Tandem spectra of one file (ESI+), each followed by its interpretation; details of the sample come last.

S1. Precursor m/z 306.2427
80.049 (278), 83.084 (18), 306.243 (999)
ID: Composition C19H32NO2+; not identified further. Confidence 1.00. tR 4.6 min.

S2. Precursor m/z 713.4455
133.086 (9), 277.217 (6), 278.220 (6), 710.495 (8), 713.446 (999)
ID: Likely formula C36H66O12 ([M+Na]+, ion C36H66NaO12+). This ion alone may not settle the call. Confidence 0.91. tR 6.6 min.

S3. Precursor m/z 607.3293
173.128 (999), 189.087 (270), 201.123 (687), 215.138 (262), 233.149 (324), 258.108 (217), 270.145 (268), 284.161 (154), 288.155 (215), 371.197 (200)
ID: Assigned ions: 270.145 C12H20N3O4+, 233.149 C10H21N2O4+, 215.138 C10H19N2O3+, 201.123 C9H17N2O3+, 189.087 C7H13N2O4+, 173.128 C8H17N2O2+. Likely formula C25H46N6O11 ([M+H]+, ion C25H47N6O11+). Likely class: Carboxylic acids and derivatives. Confidence 0.97. tR 2.9 min.

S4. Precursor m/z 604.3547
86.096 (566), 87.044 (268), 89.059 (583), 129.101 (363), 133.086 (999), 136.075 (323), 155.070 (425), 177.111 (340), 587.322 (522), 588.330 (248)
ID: Assigned ions: 155.070 C8H11O3+, 133.086 C6H13O3+, 89.059 C4H9O2+. Composition C26H54NO14+; not identified further. Confidence 0.98. tR 3.3 min.

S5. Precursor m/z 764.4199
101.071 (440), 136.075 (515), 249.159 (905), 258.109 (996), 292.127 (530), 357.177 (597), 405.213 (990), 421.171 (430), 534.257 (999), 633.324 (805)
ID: Fragment formulas: 633.324 C30H45N6O9+, 357.177 C15H25N4O6+, 258.109 C11H12N7O+, 249.159 C14H21N2O2+. Likely formula C36H57N7O11 ([M+H]+, ion C36H58N7O11+). Confidence 0.96. tR 3.3 min.

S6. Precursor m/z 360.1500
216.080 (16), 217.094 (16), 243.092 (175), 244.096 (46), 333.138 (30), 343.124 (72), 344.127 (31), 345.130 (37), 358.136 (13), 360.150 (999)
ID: Fragment formulas: 343.124 C25H15N2+, 333.138 C24H17N2+, 243.092 C17H11N2+. Likely formula C25H17N3 ([M+H]+, ion C25H18N3+). Confidence 0.99. tR 4.7 min.
Structure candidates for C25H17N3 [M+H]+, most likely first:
Turbomycin A, C1=Nc2ccccc2C1=C(c1c[nH]c2ccccc12)c1c[nH]c2ccccc12, p=25%
2,3-bis(1H-indol-3-yl)quinoline, c1ccc2nc(-c3c[nH]c4ccccc34)c(-c3c[nH]c4ccccc34)cc2c1, p=5%
2-[bis(1H-indol-2-yl)methylidene]indole, C1=c2ccccc2=NC1=C(c1cc2ccccc2[nH]1)c1cc2ccccc2[nH]1, p=4%
not listed, p=66%

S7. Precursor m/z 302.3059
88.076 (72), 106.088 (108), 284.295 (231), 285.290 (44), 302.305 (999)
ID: Composition C18H40NO2+; not identified further. Confidence 1.00. tR 5.8 min.

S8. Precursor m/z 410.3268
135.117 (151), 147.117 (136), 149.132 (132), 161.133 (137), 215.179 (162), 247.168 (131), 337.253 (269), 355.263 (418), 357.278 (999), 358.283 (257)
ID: Level 3: C24H40O4 | [M+NH4]+ | Deoxycholic acid or isomer | CC(CCC(=O)O)C1CCC2C3CCC4CC(O)CCC4(C)C3CC(O)C12C Ambiguous: ChenoDeoxyCholic acid (CC(CCC(=O)O)C1CCC2C3C(O)CC4CC(O)CCC4(C)C3CCC12C) fits too. Compound class: Lipids and lipid-like molecules / Steroids and steroid derivatives. tR 5.9 min.

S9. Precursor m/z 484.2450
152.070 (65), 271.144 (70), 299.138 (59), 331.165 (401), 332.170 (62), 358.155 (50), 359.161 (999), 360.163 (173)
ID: Composition C26H34N3O6+; not identified further. Likely class: Tetrapyrroles and derivatives. Confidence 0.98. tR 4.4 min.

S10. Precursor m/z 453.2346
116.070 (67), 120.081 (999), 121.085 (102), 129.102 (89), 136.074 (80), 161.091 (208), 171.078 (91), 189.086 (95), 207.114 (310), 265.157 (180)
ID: Likely formula C21H32N4O7 ([M+H]+, ion C21H33N4O7+). Likely class: Polypeptides. Confidence 0.98. tR 2.8 min.
Structure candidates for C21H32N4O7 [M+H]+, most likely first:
CC(C)C(NC(=O)C(Cc1ccccc1)NC(=O)C(CO)NC(=O)C(N)C(C)O)C(=O)O (in silico), p=21%
not listed, p=79%

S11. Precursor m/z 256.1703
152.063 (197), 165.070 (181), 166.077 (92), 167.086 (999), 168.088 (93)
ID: Composition C17H22NO+; not identified further. Likely class: Benzene and substituted derivatives. Confidence 1.00. tR 4.0 min.

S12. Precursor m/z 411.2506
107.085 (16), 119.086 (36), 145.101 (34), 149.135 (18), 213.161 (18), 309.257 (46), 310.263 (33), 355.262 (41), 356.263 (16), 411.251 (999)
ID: Peaks explained: 355.262 C22H36NaO2+, 309.257 C23H33+, 119.086 C9H11+. Composition C24H36NaO4+; not identified further. Confidence 0.95. tR 5.7 min.

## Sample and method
Source: Homo sapiens
MS platform: maXis
Study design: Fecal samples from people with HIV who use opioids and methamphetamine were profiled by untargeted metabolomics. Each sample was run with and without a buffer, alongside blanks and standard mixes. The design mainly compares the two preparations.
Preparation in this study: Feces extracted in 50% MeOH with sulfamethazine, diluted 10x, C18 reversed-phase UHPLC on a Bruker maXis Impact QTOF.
Treatment: with buffer
Material: feces
Method: C18 RP-UHPLC, Bruker maXis Impact
Clinical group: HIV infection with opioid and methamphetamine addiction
Extract: 50% methanol
Data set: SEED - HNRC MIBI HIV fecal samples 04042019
Keywords: CMI, SEED, HIV, fecal, Human
